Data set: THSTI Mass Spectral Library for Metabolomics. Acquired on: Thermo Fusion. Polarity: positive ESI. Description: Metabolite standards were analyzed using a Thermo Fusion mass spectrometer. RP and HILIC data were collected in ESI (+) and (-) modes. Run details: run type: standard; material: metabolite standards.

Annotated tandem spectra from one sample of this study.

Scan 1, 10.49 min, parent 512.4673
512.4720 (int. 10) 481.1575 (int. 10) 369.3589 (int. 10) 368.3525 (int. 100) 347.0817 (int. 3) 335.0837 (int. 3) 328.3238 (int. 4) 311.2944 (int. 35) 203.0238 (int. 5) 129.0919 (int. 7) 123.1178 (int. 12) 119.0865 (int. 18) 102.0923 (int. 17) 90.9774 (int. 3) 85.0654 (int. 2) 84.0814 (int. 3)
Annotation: Ion formula C31H62NO4+; adduct and structure open. Class: Fatty Acyls. (p = 0.97).
Annotated peaks: m/z 102.0923 C5H12NO+; m/z 119.0865 C9H11+; m/z 123.1178 C9H15+; m/z 129.0919 C7H13O2+; m/z 311.2944 C20H39O2+; m/z 368.3525 C23H46NO2+; m/z 512.4720 precursor

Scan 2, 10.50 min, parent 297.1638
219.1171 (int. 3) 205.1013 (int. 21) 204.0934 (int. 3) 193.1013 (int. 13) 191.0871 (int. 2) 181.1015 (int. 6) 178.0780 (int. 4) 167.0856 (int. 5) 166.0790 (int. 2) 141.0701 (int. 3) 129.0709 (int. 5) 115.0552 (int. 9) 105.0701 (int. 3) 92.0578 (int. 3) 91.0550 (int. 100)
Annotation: Ion formula C23H21+; adduct and structure open. (p = 0.94).
Annotated peaks: m/z 91.0550 C7H7+; m/z 115.0552 C9H7+; m/z 129.0709 C10H9+; m/z 167.0856 C13H11+; m/z 181.1015 C14H13+; m/z 193.1013 C15H13+; m/z 205.1013 C16H13+ loss of C7H8

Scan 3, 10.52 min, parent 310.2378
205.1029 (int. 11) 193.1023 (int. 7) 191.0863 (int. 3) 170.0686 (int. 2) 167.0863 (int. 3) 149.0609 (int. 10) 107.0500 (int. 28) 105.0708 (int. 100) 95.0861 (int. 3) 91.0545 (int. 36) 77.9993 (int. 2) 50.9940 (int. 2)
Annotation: Ion formula C18H32NO3+; adduct and structure open. (p = 0.99).
Annotated peaks: m/z 91.0545 C7H7+; m/z 105.0708 C8H9+; m/z 107.0500 C7H7O+; m/z 149.0609 C9H9O2+

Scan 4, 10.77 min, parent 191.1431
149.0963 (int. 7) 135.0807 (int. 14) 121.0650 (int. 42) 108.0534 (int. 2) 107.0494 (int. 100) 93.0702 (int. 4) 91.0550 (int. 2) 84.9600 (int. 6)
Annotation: Ion formula C13H19O+; adduct and structure open. (p = 1.00).
Annotated peaks: m/z 107.0494 C7H7O+ loss of C6H12; m/z 121.0650 C8H9O+ loss of C5H10; m/z 135.0807 C9H11O+ loss of C4H8; m/z 149.0963 C10H13O+ loss of C3H6

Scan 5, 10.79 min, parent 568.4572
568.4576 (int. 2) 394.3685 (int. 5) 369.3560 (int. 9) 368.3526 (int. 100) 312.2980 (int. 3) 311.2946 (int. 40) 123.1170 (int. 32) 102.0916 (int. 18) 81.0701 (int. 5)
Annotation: Ion formula C33H62NO6+; adduct and structure open. (p = 0.99).
Annotated peaks: m/z 81.0701 C6H9+; m/z 102.0916 C5H12NO+; m/z 123.1170 C9H15+; m/z 311.2946 C20H39O2+; m/z 368.3526 C23H46NO2+; m/z 394.3685 C25H48NO2+; m/z 568.4576 precursor

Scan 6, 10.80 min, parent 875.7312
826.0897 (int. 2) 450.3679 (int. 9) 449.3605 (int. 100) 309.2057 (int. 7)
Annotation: Ion formula C52H100NaO8+; adduct and structure open. (p = 0.97).
Annotated peaks: m/z 309.2057 C18H29O4+; m/z 449.3605 C26H50NaO4+

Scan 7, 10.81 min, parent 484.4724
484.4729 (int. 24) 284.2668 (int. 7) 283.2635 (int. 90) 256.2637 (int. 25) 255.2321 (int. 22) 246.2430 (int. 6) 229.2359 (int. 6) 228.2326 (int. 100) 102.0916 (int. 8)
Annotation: Tentative composition C30H62NO3+. Class: Fatty Acyls. (p = 0.84).
Possible structures for C30H61NO3 [M+H]+ (probability): CCCCCCCCCCCCCCCC(=O)OCCN(CCO)CCCCCCCCCC (in silico) 0.10; something else 0.90
Annotated peaks: m/z 102.0916 C5H12NO+; m/z 228.2326 C14H30NO+; m/z 246.2430 C14H32NO2+; m/z 255.2321 C16H31O2+; m/z 256.2637 C16H34NO+; m/z 283.2635 C18H35O2+; m/z 484.4729 precursor

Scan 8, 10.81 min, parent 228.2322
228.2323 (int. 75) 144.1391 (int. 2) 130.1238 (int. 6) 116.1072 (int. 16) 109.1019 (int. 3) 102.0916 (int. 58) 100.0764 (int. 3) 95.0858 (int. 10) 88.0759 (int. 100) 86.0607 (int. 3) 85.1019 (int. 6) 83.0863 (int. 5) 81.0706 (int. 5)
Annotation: Ion formula C14H30NO+; adduct and structure open. (p = 1.00) Co-elutes with 7, which gives this ion as a fragment: possibly formed in the source.
Annotated peaks: m/z 81.0706 C6H9+; m/z 83.0863 C6H11+; m/z 85.1019 C6H13+; m/z 88.0759 C4H10NO+; m/z 95.0858 C7H11+; m/z 102.0916 C5H12NO+; m/z 116.1072 C6H14NO+; m/z 130.1238 C7H16NO+ loss of C7H14; m/z 228.2323 precursor

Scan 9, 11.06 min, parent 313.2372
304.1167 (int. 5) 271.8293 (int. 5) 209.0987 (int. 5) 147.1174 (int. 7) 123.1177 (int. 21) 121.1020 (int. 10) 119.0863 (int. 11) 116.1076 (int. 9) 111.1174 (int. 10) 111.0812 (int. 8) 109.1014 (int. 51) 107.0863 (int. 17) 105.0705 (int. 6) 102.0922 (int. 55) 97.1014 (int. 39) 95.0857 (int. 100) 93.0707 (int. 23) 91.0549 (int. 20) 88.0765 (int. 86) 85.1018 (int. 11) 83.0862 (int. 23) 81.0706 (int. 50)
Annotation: Ion formula C18H33O4+; adduct and structure open. (p = 0.93).
Annotated peaks: m/z 81.0706 C6H9+; m/z 83.0862 C6H11+; m/z 85.1018 C6H13+; m/z 91.0549 C7H7+; m/z 93.0707 C7H9+; m/z 95.0857 C7H11+; m/z 97.1014 C7H13+; m/z 105.0705 C8H9+; m/z 107.0863 C8H11+; m/z 109.1014 C8H13+; m/z 111.0812 C7H11O+; m/z 111.1174 C8H15+; m/z 119.0863 C9H11+; m/z 121.1020 C9H13+; m/z 123.1177 C9H15+; m/z 147.1174 C11H15+

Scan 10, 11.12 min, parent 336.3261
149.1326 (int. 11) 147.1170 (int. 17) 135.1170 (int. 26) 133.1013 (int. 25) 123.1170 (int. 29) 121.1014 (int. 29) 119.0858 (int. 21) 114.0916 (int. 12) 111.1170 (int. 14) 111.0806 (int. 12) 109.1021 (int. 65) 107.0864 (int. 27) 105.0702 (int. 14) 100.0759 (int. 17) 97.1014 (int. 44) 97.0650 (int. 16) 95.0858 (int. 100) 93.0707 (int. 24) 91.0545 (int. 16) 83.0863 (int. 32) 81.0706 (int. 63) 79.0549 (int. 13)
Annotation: Ion C22H42NO+, likely [M+H]+ of C22H41NO; structure open. (p = 0.94).
Annotated peaks: m/z 79.0549 C6H7+; m/z 81.0706 C6H9+; m/z 83.0863 C6H11+; m/z 91.0545 C7H7+; m/z 93.0707 C7H9+; m/z 95.0858 C7H11+; m/z 97.0650 C6H9O+; m/z 97.1014 C7H13+; m/z 100.0759 C5H10NO+; m/z 105.0702 C8H9+; m/z 107.0864 C8H11+; m/z 109.1021 C8H13+; m/z 111.0806 C7H11O+; m/z 111.1170 C8H15+; m/z 114.0916 C6H12NO+; m/z 119.0858 C9H11+; m/z 121.1014 C9H13+; m/z 123.1170 C9H15+; m/z 133.1013 C10H13+; m/z 135.1170 C10H15+; m/z 147.1170 C11H15+; m/z 149.1326 C11H17+

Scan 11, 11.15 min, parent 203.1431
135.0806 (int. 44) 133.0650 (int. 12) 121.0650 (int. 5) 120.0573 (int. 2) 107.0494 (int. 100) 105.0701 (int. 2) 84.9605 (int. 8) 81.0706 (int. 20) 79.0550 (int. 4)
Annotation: Ion formula C14H19O+; adduct and structure open. (p = 1.00).
Annotated peaks: m/z 79.0550 C6H7+; m/z 81.0706 C6H9+; m/z 107.0494 C7H7O+ loss of C7H12; m/z 121.0650 C8H9O+ loss of C6H10; m/z 133.0650 C9H9O+ loss of C5H10; m/z 135.0806 C9H11O+ loss of C5H8

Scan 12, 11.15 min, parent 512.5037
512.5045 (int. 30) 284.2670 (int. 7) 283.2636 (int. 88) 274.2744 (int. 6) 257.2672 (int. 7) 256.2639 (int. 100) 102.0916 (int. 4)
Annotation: Ion formula C32H66NO3+; adduct and structure open. Class: Fatty Acyls. (p = 0.94).
Annotated peaks: m/z 102.0916 C5H12NO+; m/z 256.2639 C16H34NO+; m/z 274.2744 C16H36NO2+; m/z 283.2636 C18H35O2+; m/z 512.5045 precursor

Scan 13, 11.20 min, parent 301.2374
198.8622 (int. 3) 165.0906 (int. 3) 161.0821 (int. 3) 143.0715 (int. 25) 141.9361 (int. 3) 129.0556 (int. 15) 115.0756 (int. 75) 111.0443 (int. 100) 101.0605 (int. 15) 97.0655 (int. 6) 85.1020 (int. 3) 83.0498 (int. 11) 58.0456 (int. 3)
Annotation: Ion C17H33O4+, likely [M+H]+ of C17H32O4; structure open. Class: Fatty Acyls. (p = 0.99).
Annotated peaks: m/z 83.0498 C5H7O+; m/z 97.0655 C6H9O+; m/z 101.0605 C5H9O2+; m/z 111.0443 C6H7O2+; m/z 115.0756 C6H11O2+; m/z 129.0556 C6H9O3+; m/z 143.0715 C7H11O3+

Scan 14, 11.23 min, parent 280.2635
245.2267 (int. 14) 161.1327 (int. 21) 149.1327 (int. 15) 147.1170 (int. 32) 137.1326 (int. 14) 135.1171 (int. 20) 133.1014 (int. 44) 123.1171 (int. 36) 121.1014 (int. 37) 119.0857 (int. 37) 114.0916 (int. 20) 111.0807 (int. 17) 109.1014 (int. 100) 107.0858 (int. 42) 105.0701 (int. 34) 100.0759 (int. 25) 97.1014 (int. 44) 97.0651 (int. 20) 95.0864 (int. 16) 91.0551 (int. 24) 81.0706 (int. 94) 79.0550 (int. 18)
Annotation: Ion formula C18H34NO+; adduct and structure open. (p = 0.99).
Annotated peaks: m/z 79.0550 C6H7+; m/z 81.0706 C6H9+; m/z 91.0551 C7H7+; m/z 95.0864 C7H11+; m/z 97.0651 C6H9O+; m/z 97.1014 C7H13+; m/z 100.0759 C5H10NO+; m/z 105.0701 C8H9+; m/z 107.0858 C8H11+; m/z 109.1014 C8H13+; m/z 111.0807 C7H11O+; m/z 114.0916 C6H12NO+; m/z 119.0857 C9H11+; m/z 121.1014 C9H13+; m/z 123.1171 C9H15+; m/z 133.1014 C10H13+; m/z 135.1171 C10H15+; m/z 137.1326 C10H17+; m/z 147.1170 C11H15+; m/z 149.1327 C11H17+; m/z 245.2267 C18H29+ loss of H2O + NH3

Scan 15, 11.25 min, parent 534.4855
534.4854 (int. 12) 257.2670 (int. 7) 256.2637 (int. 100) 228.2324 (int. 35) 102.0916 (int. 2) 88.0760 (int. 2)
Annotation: Ion formula C32H65NNaO3+; adduct and structure open. This ion alone may not settle the call. (p = 0.92).
Annotated peaks: m/z 228.2324 C14H30NO+; m/z 256.2637 C16H34NO+; m/z 534.4854 precursor

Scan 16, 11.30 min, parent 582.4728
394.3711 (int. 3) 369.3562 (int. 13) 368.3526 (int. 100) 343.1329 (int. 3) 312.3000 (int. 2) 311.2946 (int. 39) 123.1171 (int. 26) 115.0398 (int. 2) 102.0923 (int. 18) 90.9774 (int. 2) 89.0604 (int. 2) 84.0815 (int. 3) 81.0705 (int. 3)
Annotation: Ion formula C34H64NO6+; adduct and structure open. (p = 0.93).
Annotated peaks: m/z 102.0923 C5H12NO+; m/z 123.1171 C9H15+; m/z 311.2946 C20H39O2+; m/z 368.3526 C23H46NO2+

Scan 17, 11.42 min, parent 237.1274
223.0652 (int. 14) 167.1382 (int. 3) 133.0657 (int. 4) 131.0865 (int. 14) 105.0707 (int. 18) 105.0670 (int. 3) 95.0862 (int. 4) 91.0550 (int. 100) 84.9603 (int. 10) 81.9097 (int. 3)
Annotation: Ion formula C17H17O+; adduct and structure open. (p = 1.00).
Annotated peaks: m/z 91.0550 C7H7+; m/z 105.0707 C8H9+; m/z 131.0865 C10H11+

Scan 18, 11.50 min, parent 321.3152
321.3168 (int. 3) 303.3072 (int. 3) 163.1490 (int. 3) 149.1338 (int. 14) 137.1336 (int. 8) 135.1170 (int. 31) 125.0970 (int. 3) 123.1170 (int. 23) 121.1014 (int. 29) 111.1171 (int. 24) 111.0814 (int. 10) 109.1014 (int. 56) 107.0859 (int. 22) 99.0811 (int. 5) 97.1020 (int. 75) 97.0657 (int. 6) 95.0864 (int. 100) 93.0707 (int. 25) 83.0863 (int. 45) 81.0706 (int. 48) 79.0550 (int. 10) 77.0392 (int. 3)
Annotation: Ion formula C22H41O+; adduct and structure open. Class: Fatty Acyls. May be an in-source fragment. (p = 1.00).
Annotated peaks: m/z 79.0550 C6H7+; m/z 81.0706 C6H9+; m/z 83.0863 C6H11+; m/z 93.0707 C7H9+; m/z 95.0864 C7H11+; m/z 97.0657 C6H9O+; m/z 97.1020 C7H13+; m/z 99.0811 C6H11O+; m/z 107.0859 C8H11+; m/z 109.1014 C8H13+; m/z 111.0814 C7H11O+; m/z 111.1171 C8H15+; m/z 121.1014 C9H13+; m/z 123.1170 C9H15+; m/z 135.1170 C10H15+; m/z 137.1336 C10H17+; m/z 321.3168 precursor

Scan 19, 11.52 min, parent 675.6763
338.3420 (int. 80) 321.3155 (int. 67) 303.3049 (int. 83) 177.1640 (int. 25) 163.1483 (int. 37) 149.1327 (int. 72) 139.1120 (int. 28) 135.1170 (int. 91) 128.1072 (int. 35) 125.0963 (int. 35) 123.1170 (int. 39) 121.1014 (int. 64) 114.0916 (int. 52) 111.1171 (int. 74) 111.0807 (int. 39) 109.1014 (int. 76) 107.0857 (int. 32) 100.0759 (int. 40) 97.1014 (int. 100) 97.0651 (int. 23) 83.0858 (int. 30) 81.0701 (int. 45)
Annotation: Ion formula C44H87N2O2+; adduct and structure open. Class: Fatty Acyls. (p = 0.99).
Annotated peaks: m/z 81.0701 C6H9+; m/z 83.0858 C6H11+; m/z 97.0651 C6H9O+; m/z 97.1014 C7H13+; m/z 100.0759 C5H10NO+; m/z 107.0857 C8H11+; m/z 109.1014 C8H13+; m/z 111.0807 C7H11O+; m/z 111.1171 C8H15+; m/z 114.0916 C6H12NO+; m/z 121.1014 C9H13+; m/z 123.1170 C9H15+; m/z 125.0963 C8H13O+; m/z 128.1072 C7H14NO+; m/z 135.1170 C10H15+; m/z 139.1120 C9H15O+; m/z 149.1327 C11H17+; m/z 163.1483 C12H19+; m/z 177.1640 C13H21+; m/z 303.3049 C22H39+; m/z 321.3155 C22H41O+; m/z 338.3420 C22H44NO+

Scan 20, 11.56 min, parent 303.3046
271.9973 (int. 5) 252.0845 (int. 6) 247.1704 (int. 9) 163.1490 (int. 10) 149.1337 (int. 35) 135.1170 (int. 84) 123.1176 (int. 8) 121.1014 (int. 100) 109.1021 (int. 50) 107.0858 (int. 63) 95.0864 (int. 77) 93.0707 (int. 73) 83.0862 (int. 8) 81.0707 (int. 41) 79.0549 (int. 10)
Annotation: Ion formula C22H39+; adduct and structure open. (p = 0.98).
Possible structures for C22H40O [M+H-H2O]+ (probability): 2-ethyl-3-[(2Z,5Z)-octadeca-2,5-dienyl]oxirane, CCCCCCCCCCCCC=CCC=CCC1OC1CC 0.05; CCC=CCC=CCC=CC(O)CCCCCCCCCCC (in silico) 0.03; 2-dodecyl-3-[(2Z,5Z)-octa-2,5-dienyl]oxirane, CCC=CCC=CCC1OC1CCCCCCCCCCCC 0.03; something else 0.89
Annotated peaks: m/z 79.0549 C6H7+; m/z 81.0707 C6H9+; m/z 83.0862 C6H11+; m/z 93.0707 C7H9+; m/z 95.0864 C7H11+; m/z 107.0858 C8H11+; m/z 109.1021 C8H13+; m/z 121.1014 C9H13+; m/z 123.1176 C9H15+; m/z 135.1170 C10H15+; m/z 149.1337 C11H17+; m/z 163.1490 C12H19+

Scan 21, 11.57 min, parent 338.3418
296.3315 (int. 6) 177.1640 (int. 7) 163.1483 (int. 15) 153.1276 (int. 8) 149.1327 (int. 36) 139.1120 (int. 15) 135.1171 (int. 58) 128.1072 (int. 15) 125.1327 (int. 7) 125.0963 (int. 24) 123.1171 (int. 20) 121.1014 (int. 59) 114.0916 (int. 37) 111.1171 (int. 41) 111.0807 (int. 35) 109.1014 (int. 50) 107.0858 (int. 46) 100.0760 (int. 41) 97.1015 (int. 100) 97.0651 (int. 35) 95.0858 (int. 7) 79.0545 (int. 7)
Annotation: Ion formula C22H44NO+; adduct and structure open. Class: Fatty Acyls. May be an in-source fragment. (p = 1.00).
Annotated peaks: m/z 79.0545 C6H7+; m/z 95.0858 C7H11+; m/z 97.0651 C6H9O+; m/z 97.1015 C7H13+; m/z 100.0760 C5H10NO+; m/z 107.0858 C8H11+; m/z 109.1014 C8H13+; m/z 111.0807 C7H11O+; m/z 111.1171 C8H15+; m/z 114.0916 C6H12NO+; m/z 121.1014 C9H13+; m/z 123.1171 C9H15+; m/z 125.0963 C8H13O+; m/z 125.1327 C9H17+; m/z 128.1072 C7H14NO+; m/z 135.1171 C10H15+; m/z 139.1120 C9H15O+; m/z 149.1327 C11H17+; m/z 153.1276 C10H17O+; m/z 163.1483 C12H19+; m/z 177.1640 C13H21+; m/z 296.3315 C20H42N+ loss of C2H2O

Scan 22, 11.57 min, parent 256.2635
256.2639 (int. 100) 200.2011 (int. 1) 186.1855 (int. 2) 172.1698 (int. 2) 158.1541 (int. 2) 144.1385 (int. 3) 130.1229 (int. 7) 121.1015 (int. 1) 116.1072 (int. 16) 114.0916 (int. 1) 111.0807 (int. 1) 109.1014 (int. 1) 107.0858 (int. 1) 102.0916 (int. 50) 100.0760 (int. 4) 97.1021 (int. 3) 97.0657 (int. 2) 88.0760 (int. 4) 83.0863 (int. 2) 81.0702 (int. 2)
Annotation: Ion formula C16H34NO+; adduct and structure open. Class: Fatty Acyls. (p = 1.00).
Annotated peaks: m/z 88.0760 C4H10NO+; m/z 97.1021 C7H13+; m/z 100.0760 C5H10NO+; m/z 102.0916 C5H12NO+; m/z 116.1072 C6H14NO+; m/z 130.1229 C7H16NO+; m/z 144.1385 C8H18NO+; m/z 158.1541 C9H20NO+ loss of C7H14; m/z 172.1698 C10H22NO+ loss of C6H12; m/z 256.2639 precursor

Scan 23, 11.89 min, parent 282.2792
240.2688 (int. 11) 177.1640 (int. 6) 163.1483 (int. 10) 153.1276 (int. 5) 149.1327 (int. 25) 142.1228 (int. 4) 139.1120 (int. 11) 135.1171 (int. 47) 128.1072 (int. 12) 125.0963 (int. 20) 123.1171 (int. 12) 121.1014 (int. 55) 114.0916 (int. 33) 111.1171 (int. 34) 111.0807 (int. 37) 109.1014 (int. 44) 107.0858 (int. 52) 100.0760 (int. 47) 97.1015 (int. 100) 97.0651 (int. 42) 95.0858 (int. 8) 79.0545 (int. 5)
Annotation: Ion formula C18H36NO+; adduct and structure open. Class: Fatty Acyls. May be an in-source fragment. (p = 1.00).
Annotated peaks: m/z 79.0545 C6H7+; m/z 95.0858 C7H11+; m/z 97.0651 C6H9O+; m/z 97.1015 C7H13+; m/z 100.0760 C5H10NO+; m/z 107.0858 C8H11+; m/z 109.1014 C8H13+; m/z 111.0807 C7H11O+; m/z 111.1171 C8H15+; m/z 114.0916 C6H12NO+; m/z 121.1014 C9H13+; m/z 123.1171 C9H15+; m/z 125.0963 C8H13O+; m/z 128.1072 C7H14NO+; m/z 135.1171 C10H15+; m/z 139.1120 C9H15O+; m/z 142.1228 C8H16NO+; m/z 149.1327 C11H17+; m/z 153.1276 C10H17O+; m/z 240.2688 C16H34N+ loss of C2H2O

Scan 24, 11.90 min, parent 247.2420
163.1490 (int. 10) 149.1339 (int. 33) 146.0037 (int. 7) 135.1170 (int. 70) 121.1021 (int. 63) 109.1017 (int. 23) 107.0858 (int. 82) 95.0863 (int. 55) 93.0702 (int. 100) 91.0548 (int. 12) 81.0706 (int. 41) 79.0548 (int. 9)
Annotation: Ion formula C18H31+; adduct and structure open. (p = 1.00).
Annotated peaks: m/z 79.0548 C6H7+; m/z 81.0706 C6H9+; m/z 91.0548 C7H7+; m/z 93.0702 C7H9+; m/z 95.0863 C7H11+; m/z 107.0858 C8H11+; m/z 109.1017 C8H13+; m/z 121.1021 C9H13+; m/z 135.1170 C10H15+; m/z 163.1490 C12H19+ loss of C6H12

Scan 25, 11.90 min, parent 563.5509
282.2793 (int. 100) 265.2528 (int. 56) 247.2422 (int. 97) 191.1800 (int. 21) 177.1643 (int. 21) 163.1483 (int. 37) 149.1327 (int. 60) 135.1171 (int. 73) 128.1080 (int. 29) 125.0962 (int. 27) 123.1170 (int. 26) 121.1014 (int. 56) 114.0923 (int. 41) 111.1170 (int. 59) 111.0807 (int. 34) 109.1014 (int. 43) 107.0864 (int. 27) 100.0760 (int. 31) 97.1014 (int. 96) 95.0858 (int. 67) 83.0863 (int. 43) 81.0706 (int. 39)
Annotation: Ion formula C36H71N2O2+; adduct and structure open. Class: Fatty Acyls. (p = 1.00).
Annotated peaks: m/z 81.0706 C6H9+; m/z 83.0863 C6H11+; m/z 95.0858 C7H11+; m/z 97.1014 C7H13+; m/z 100.0760 C5H10NO+; m/z 107.0864 C8H11+; m/z 109.1014 C8H13+; m/z 111.0807 C7H11O+; m/z 111.1170 C8H15+; m/z 114.0923 C6H12NO+; m/z 121.1014 C9H13+; m/z 123.1170 C9H15+; m/z 125.0962 C8H13O+; m/z 128.1080 C7H14NO+; m/z 135.1171 C10H15+; m/z 149.1327 C11H17+; m/z 163.1483 C12H19+; m/z 177.1643 C13H21+; m/z 191.1800 C14H23+; m/z 247.2422 C18H31+; m/z 265.2528 C18H33O+; m/z 282.2793 C18H36NO+

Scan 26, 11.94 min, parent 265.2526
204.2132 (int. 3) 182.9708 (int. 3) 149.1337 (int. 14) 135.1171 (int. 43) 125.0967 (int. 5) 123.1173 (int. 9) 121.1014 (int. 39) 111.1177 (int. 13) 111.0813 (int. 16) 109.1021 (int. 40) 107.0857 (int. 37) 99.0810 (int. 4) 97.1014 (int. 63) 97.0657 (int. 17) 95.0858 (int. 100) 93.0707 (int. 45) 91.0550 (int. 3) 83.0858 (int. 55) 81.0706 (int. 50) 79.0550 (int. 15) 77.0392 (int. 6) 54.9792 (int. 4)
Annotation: Ion formula C18H33O+; adduct and structure open. Class: Fatty Acyls. (p = 1.00) Possibly an in-source product of 25.
Annotated peaks: m/z 77.0392 C6H5+; m/z 79.0550 C6H7+; m/z 81.0706 C6H9+; m/z 83.0858 C6H11+; m/z 93.0707 C7H9+; m/z 95.0858 C7H11+; m/z 97.0657 C6H9O+; m/z 97.1014 C7H13+; m/z 107.0857 C8H11+; m/z 109.1021 C8H13+; m/z 111.0813 C7H11O+; m/z 111.1177 C8H15+; m/z 121.1014 C9H13+; m/z 123.1173 C9H15+; m/z 125.0967 C8H13O+; m/z 135.1171 C10H15+; m/z 149.1337 C11H17+

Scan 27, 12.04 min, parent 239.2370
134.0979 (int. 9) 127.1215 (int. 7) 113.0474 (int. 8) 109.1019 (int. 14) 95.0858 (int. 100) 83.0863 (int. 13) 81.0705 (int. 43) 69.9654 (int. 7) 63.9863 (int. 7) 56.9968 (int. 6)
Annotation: Ion formula C16H31O+; adduct and structure open. (p = 1.00).
Annotated peaks: m/z 81.0705 C6H9+; m/z 83.0863 C6H11+; m/z 95.0858 C7H11+; m/z 109.1019 C8H13+
